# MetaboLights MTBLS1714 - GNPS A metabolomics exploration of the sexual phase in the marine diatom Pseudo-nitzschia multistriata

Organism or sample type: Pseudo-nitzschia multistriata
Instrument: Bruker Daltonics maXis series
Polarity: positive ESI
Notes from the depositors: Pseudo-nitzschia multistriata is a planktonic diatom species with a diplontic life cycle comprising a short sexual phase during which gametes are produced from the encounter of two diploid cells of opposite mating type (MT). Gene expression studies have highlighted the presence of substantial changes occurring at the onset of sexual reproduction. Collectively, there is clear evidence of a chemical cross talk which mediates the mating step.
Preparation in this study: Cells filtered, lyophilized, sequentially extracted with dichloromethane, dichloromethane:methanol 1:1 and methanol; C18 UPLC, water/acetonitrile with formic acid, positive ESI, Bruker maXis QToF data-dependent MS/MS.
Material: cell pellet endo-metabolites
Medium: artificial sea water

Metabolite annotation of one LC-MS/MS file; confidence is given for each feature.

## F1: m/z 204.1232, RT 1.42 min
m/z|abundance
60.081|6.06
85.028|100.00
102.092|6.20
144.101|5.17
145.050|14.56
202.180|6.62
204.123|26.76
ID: The ion is C9H18NO4+. Likely class: Carboxylic acids and derivatives.
Peaks:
60.081 C3H10N+
85.028 C4H5O2+
102.092 C5H12NO+
145.050 C6H9O4+ loss of C3H9N
204.123 C9H18NO4+ (precursor)

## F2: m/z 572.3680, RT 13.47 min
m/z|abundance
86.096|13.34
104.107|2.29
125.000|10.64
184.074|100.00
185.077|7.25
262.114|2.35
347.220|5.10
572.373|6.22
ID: Lipid LPC 22:4 (C30H54NO7P, [M+H]+); chains and positions are not fixed.
Peaks:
86.096 C5H12N+
125.000 C2H6O4P+
184.074 C5H15NO4P+
572.373 C30H55NO7P+ (precursor)

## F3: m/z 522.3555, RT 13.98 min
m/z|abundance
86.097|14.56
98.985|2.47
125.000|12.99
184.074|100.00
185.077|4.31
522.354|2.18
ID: The ion is C26H53NO7P+. Likely class: Glycerophospholipids.
Peaks:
86.097 C5H12N+
125.000 C2H6O4P+
184.074 C5H15NO4P+
522.354 C26H53NO7P+ (precursor)

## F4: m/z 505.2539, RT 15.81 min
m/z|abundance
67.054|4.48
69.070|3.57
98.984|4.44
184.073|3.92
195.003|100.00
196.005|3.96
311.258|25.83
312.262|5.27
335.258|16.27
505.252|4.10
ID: Ion C22H43NaO9P+, likely [M+Na]+ of C22H43O9P; structure open. Likely class: Glycerophospholipids.
Peaks:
67.054 C5H7+
195.003 C3H9NaO6P+
335.258 C21H35O3+
505.252 C22H43NaO9P+ (precursor)
